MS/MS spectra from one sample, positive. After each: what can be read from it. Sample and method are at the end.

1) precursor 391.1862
- mid (10-30%): 81.0341 [C5H5O+] 120.0813 [C8H10N+] 180.0661 [C9H10NO3+]
- high (30-70%): 86.0972 [C5H12N+] 198.0763 [C9H12NO4+] 211.0972 [C11H15O4+] 226.0714 [C10H12NO5+] 229.1093
- top (70-100%): 70.0659 [C4H8N+] 304.1348
Formula C20H26N2O6 ([M+H]+), rings plus double bonds: 9. No structure assigned. tR 8.7 min.

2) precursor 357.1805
- low (0-10%): 174.0921 [C11H12NO+] 199.0554 213.1603 229.0621 [C12H9N2O3+]
- mid (10-30%): 120.0813 [C8H10N+] 164.1075 [C10H14NO+] 166.0868 [C9H12NO2+] 271.1299
- high (30-70%): 96.0451 [C5H6NO+]
- top (70-100%): 357.1818 [precursor]
Ion formula C20H25N2O4+; adduct and structure open. Likely class: Carboxylic acids and derivatives. Confidence 0.97. tR 8.8 min.

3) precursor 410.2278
- mid (10-30%): 72.0814 [C4H10N+] 86.0971 [C5H12N+] 110.0716 [C5H8N3+] 279.1354 [C14H19N2O4+] 410.2291 [precursor]
- high (30-70%): 81.0344 [C5H5O+]
- top (70-100%): 70.0660 [C4H8N+] 154.0868 [C8H12NO2+] 179.0710 [C10H11O3+] 251.1401 [C13H19N2O3+]
Ion C20H32N3O6+, likely [M+H]+ of C20H31N3O6; structure open. Confidence 0.93. tR 8.6 min.

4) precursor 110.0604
- low (0-10%): 55.0551 [C4H7+] 65.0395 67.0425 68.0502 77.9996 80.0503 83.0500 [C5H7O+] 87.0048
- top (70-100%): 82.0659 [C5H8N+] 110.0607 [precursor]
Ion formula C6H8NO+; adduct and structure open. May be an in-source fragment. Confidence 0.93. tR 8.7 min.

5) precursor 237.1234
- low (0-10%): 159.0929 [C10H11N2+] 191.1195 [C11H15N2O+] 192.0686 195.1135 [C10H15N2O2+] 219.0652
- mid (10-30%): 166.0869 [C9H12NO2+]
- high (30-70%): 177.1030 [C10H13N2O+] 192.1024 [C11H14NO2+] 237.1248 [precursor]
- top (70-100%): 120.0813 [C8H10N+]
Ion C12H17N2O3+, likely [M+H]+ of C12H16N2O3; structure open. Confidence 0.92. tR 8.6 min.

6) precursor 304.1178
- mid (10-30%): 70.0660 [C4H8N+] 188.0714 [C11H10NO2+] 216.0665 [C12H10NO3+] 240.1021 [C15H14NO2+] 258.1122 287.0815
- high (30-70%): 226.0874 [C14H12NO2+]
- top (70-100%): 268.0977 [C16H14NO3+] 286.1081 [C16H16NO4+] 304.1187 [precursor]
Ion C16H18NO5+, likely [M+H]+ of C16H17NO5; structure open. Confidence 0.85. tR 8.7 min.

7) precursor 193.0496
- low (0-10%): 81.0342 95.0134 [C5H3O2+] 125.0239 137.1075 176.0430
- mid (10-30%): 147.0445 [C9H7O2+]
- high (30-70%): 193.0501 [precursor]
- top (70-100%): 175.0395 [C10H7O3+]
Ion C10H9O4+, likely [M+H]+ of C10H8O4; structure open. Confidence 0.96. tR 8.6 min.
Possible structures for C10H8O4 [M+H]+ (probability): furan-2-yl-[5-(hydroxymethyl)furan-2-yl]methanone, O=C(c1ccco1)c1ccc(CO)o1: 21%; Furoin, O=C(c1ccco1)C(O)c1ccco1: 7%; something else: 72%

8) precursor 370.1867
- low (0-10%): 72.0815 [C4H10N+] 120.0810 [C8H10N+] 163.0756 [C10H11O2+] 352.1217
- mid (10-30%): 70.0659 [C4H8N+] 86.0973 [C5H12N+] 292.1556 [C16H22NO4+] 326.1685 352.1796
- top (70-100%): 370.1876 [precursor]
Ion formula C18H28NO7+; adduct and structure open. Confidence 0.98. tR 8.6 min.

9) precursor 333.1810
- mid (10-30%): 159.0446 [C10H7O2+] 177.1027 [C10H13N2O+] 189.0553 [C11H9O3+] 192.1030 [C11H14NO2+] 195.1133 [C10H15N2O2+] 258.1156
- high (30-70%): 216.1028 [C13H14NO2+]
- top (70-100%): 121.0290 [C7H5O2+] 213.1241 [C10H17N2O3+] 333.1819 [precursor]
Tentative composition C18H25N2O4+. Confidence 0.66. tR 8.7 min.

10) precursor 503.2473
- low (0-10%): 72.0814 180.1018 198.1124 241.0816
- mid (10-30%): 86.0972 [C5H12N+] 263.1399 [C14H19N2O3+]
- high (30-70%): 120.0813 [C8H10N+] 279.1349 [C14H19N2O4+]
- top (70-100%): 70.0660 [C4H8N+] 116.0712 [C5H10NO2+]
Ion C25H35N4O7+, likely [M+H]+ of C25H34N4O7; structure open. Confidence 0.95. tR 8.6 min.

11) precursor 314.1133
- low (0-10%): 181.1340 230.0661 296.0997
- mid (10-30%): 180.0661 [C9H10NO3+] 182.1373 209.0714 [C13H9N2O+] 268.1193 314.1098
- high (30-70%): 199.0872 [C12H11N2O+]
- top (70-100%): 227.0822 [C13H11N2O2+]
Ion C16H16N3O4+, likely [M+H]+ of C16H15N3O4; structure open. Confidence 0.91. tR 8.6 min.
Possible structures for C16H15N3O4 [M+H]+ (probability): Cc1nc(C(=O)NC(CO)C(=O)O)cc2c1[nH]c1ccccc12 (in silico): 17%; something else: 83%

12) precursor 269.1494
- low (0-10%): 86.0971 [C5H12N+] 166.1230 [C10H16NO+] 195.1496 [C11H19N2O+] 251.1402 [C13H19N2O3+]
- high (30-70%): 70.0659 [C4H8N+] 139.0870 [C7H11N2O+] 167.0820 [C8H11N2O2+] 223.1448 [C12H19N2O2+] 269.1507 [precursor]
- top (70-100%): 144.1023 [C7H14NO2+]
Ion C13H21N2O4+, likely [M+H]+ of C13H20N2O4; structure open. Likely class: Carboxylic acids and derivatives. Confidence 0.98. tR 8.7 min.

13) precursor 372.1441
- low (0-10%): 312.1249 [C18H18NO4+] 326.1047 [C18H16NO5+]
- mid (10-30%): 70.0659 [C4H8N+] 86.0971 [C5H12N+] 137.0604 [C8H9O2+] 175.0760 [C11H11O2+] 219.0663 [C12H11O4+] 354.1336
- high (30-70%): 372.1460 [precursor]
- top (70-100%): 100.1129 [C6H14N+]
Ion C20H22NO6+, likely [M+H]+ of C20H21NO6; structure open. Confidence 0.72. tR 8.7 min.

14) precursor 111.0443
- low (0-10%): 56.9657 60.0452 65.0395 [C5H5+] 79.0187 [C5H3O+] 83.0692 88.0050 88.0239
- high (30-70%): 55.0551 [C4H7+] 83.0500 [C5H7O+]
- top (70-100%): 111.0447 [precursor]
Ion formula C6H7O2+; adduct and structure open. May be an in-source fragment. Confidence 0.92. tR 8.7 min.

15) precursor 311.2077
- mid (10-30%): 107.0498 [C7H7O+] 205.0981 238.1239 283.1452 294.1825 [C15H24N3O3+]
- high (30-70%): 248.1765 [C14H22N3O+] 252.1603 [C14H22NO3+]
- top (70-100%): 120.0814 [C8H10N+] 136.0762 [C8H10NO+] 311.2077 [precursor]
Formula only (level 4): C15H26N4O3, [M+H]+. tR 8.6 min.

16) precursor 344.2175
- low (0-10%): 230.0825 232.0974 285.1618 298.1870 326.1390
- mid (10-30%): 70.0660 [C4H8N+] 317.0603
- high (30-70%): 199.1811 [C11H23N2O+]
- top (70-100%): 72.0816 [C4H10N+] 86.0972 [C5H12N+]
Ion C16H30N3O5+, likely [M+H]+ of C16H29N3O5; structure open. Confidence 0.99. tR 8.7 min.

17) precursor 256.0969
- mid (10-30%): 172.0761 [C11H10NO+] 178.1064 186.0920 [C12H12NO+] 196.0765 [C13H10NO+] 210.0921 [C14H12NO+] 228.1026 [C14H14NO2+] 238.0867 [C15H12NO2+]
- high (30-70%): 158.0607 [C10H8NO+] 214.0871 [C13H12NO2+]
- top (70-100%): 256.0970 [precursor]
Ion formula C15H14NO3+; adduct and structure open. Confidence 1.00. tR 8.7 min.

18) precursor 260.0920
- mid (10-30%): 86.0973 112.0399 [C5H6NO2+] 131.0496 [C9H7O+] 233.1290 242.0812 243.1132
- high (30-70%): 214.0871 [C13H12NO2+] 260.0924 [precursor]
- top (70-100%): 70.0659 [C4H8N+] 136.0762 [C8H10NO+]
Ion formula C14H14NO4+; adduct and structure open. Confidence 1.00. tR 8.6 min.

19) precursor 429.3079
- low (0-10%): 70.0660 [C4H8N+] 154.0867 156.1384 158.1182 216.1249 [C10H18NO4+] 253.1553
- mid (10-30%): 245.1869 [C12H25N2O3+]
- high (30-70%): 157.1342 [C8H17N2O+] 185.1292 [C9H17N2O2+]
- top (70-100%): 86.0972 [C5H12N+]
Ion C21H41N4O5+, likely [M+H]+ of C21H40N4O5; structure open. Likely class: Polypeptides. Confidence 0.97. tR 8.7 min.

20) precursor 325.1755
- low (0-10%): 70.0659 [C4H8N+] 86.0973 [C5H12N+] 252.1032 307.2080
- mid (10-30%): 81.0343 [C5H5O+] 266.1753 [C15H24NO3+] 280.1458
- high (30-70%): 209.0716 [C13H9N2O+]
- top (70-100%): 227.0824 [C13H11N2O2+] 325.1761 [precursor]
Tentative composition C16H25N2O5+. Confidence 0.55. tR 8.7 min.

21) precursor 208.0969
- low (0-10%): 84.9605 112.0764 121.0848 125.9869 180.1022 190.0867
- mid (10-30%): 162.0918 [C10H12NO+] 208.0973 [precursor]
- high (30-70%): 166.0868 [C9H12NO2+]
- top (70-100%): 120.0813 [C8H10N+ phenylalanine immonium]
[M+H]+ of N-acetylphenylalanine (C11H13NO3); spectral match. CC(O)=NC(Cc1ccccc1)C(=O)O. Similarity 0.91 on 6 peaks. tR 8.6 min.

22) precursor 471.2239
- low (0-10%): 86.0972 [C5H12N+] 227.1028 [C10H15N2O4+] 471.2300 [precursor]
- mid (10-30%): 181.0978 [C9H13N2O2+] 209.0931 [C10H13N2O3+] 213.1241 [C10H17N2O3+]
- high (30-70%): 263.1396 [C14H19N2O3+]
- top (70-100%): 70.0660 [C4H8N+] 116.0712 [C5H10NO2+] 120.0813 [C8H10N+]
Ion C24H31N4O6+, likely [M+H]+ of C24H30N4O6; structure open. Likely class: Polypeptides. Confidence 0.94. tR 8.8 min.
Possible structures (probability): O=C1CCC(C(=O)N2CCCC2C(=O)NC(Cc2ccccc2)C(=O)N2CCCC2C(=O)O)N1 as [M+H]+ (in silico): 7%; O=C1CCC(C(=O)N2CCCC2C(=O)N2CCCC2C(=O)NC(Cc2ccccc2)C(=O)O)N1 as [M+H]+ (in silico): 5%; NC(CCC(=O)O)C(=O)N1CCCC1C(=O)NC(Cc1ccccc1)C(=O)N1CCCC1C(=O)O as [M+H-H2O]+ (in silico): 3%; something else: 85%

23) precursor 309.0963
- low (0-10%): 69.0343 [C4H5O+] 81.0342 [C5H5O+] 86.0972 97.0294 [C5H5O2+] 115.0397 [C5H7O3+] 145.0291 [C9H5O2+] 168.0667 178.0593
- mid (10-30%): 263.1407
- top (70-100%): 177.0553 [C10H9O3+]
Ion formula C15H17O7+; adduct and structure open. Confidence 0.95. tR 8.7 min.

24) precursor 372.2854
- low (0-10%): 70.0661 [C4H8N+] 81.0343 [C5H5O+] 198.0927 [C13H12NO+] 201.0555 213.1970 [C12H25N2O+] 214.1077 [C10H16NO4+] 219.0662 324.2014
- mid (10-30%): 86.0972 [C5H12N+]
- top (70-100%): 100.1128 [C6H14N+]
Ion C19H38N3O4+, likely [M+H]+ of C19H37N3O4; structure open. Confidence 0.99. tR 8.6 min.

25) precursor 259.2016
- low (0-10%): 100.0765 [C5H10NO+] 131.0497 [C9H7O+] 163.0757 172.1340 [C9H18NO2+] 214.0873
- mid (10-30%): 72.0817 [C4H10N+] 132.1025 [C6H14NO2+] 200.1289 [C10H18NO3+]
- high (30-70%): 146.1182 [C7H16NO2+]
- top (70-100%): 86.0973 [C5H12N+]
Ion C13H27N2O3+, likely [M+H]+ of C13H26N2O3; structure open. Confidence 0.98. tR 8.7 min.

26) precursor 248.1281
- mid (10-30%): 81.0343 [C5H5O+] 187.0759 [C12H11O2+] 220.0613 230.1403
- high (30-70%): 84.0452 [C4H6NO+] 109.0291 [C6H5O2+] 139.0759 [C8H11O2+] 140.0347 [C6H6NO3+] 202.0867 [C12H12NO2+]
- top (70-100%): 248.1289 [precursor]
Ion formula C14H18NO3+; adduct and structure open. Confidence 1.00. tR 8.6 min.

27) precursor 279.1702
- low (0-10%): 137.0603 [C8H9O2+] 166.0868 [C9H12NO2+] 219.0634
- mid (10-30%): 109.0267 151.0759 [C9H11O2+]
- high (30-70%): 111.0447 [C6H7O2+] 179.0709 [C10H11O3+]
- top (70-100%): 70.0660 [C4H8N+] 86.0972 [C5H12N+] 191.0320
Ion C15H23N2O3+, likely [M+H]+ of C15H22N2O3; structure open. Likely class: Carboxylic acids and derivatives. Confidence 0.94. tR 8.7 min.

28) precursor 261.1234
- low (0-10%): 86.0973 98.0608 [C5H8NO+] 121.0652 154.0743 216.1028
- mid (10-30%): 233.1294 [C13H17N2O2+] 243.1135
- top (70-100%): 70.0659 [C4H8N+] 136.0762 [C8H10NO+] 261.1245 [precursor]
C14H16N2O3, [M+H]+: cyclo(tyrosyl-prolyl) or an isomer (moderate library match). O=C1C(Cc2ccc(O)cc2)N=C(O)C2CCCN12. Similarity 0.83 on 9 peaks. tR 8.6 min.

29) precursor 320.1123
- low (0-10%): 293.0918
- mid (10-30%): 70.0660 [C4H8N+] 110.0607 [C6H8NO+] 320.1113 [precursor]
- high (30-70%): 204.1027 [C12H14NO2+] 230.1182 [C14H16NO2+] 260.0923 [C14H14NO4+] 302.1034 [C16H16NO5+]
- top (70-100%): 256.0973 [C15H14NO3+] 274.1079 [C15H16NO4+]
Ion C16H18NO6+, likely [M+H]+ of C16H17NO6; structure open. Confidence 0.96. tR 8.8 min.

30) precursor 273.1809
- low (0-10%): 238.0875
- mid (10-30%): 72.0816 [C4H10N+] 86.0972 [C5H12N+] 118.0869 [C5H12NO2+] 156.1025 [C8H14NO2+] 158.0606 186.0557 214.0869 256.0972
- top (70-100%): 128.1075 [C7H14NO+]
Ion C13H25N2O4+, likely [M+H]+ of C13H24N2O4; structure open. Likely class: Carboxylic acids and derivatives. Confidence 1.00. tR 8.8 min.

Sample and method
Source given for the study: cereal vinegar sediment (food)
Acquired on: Q Exactive HF-X
Material: cereal vinegar sediment
Method: positive mode, HSS T3, Q Exactive HF-X
Extract: 80% methanol
Title: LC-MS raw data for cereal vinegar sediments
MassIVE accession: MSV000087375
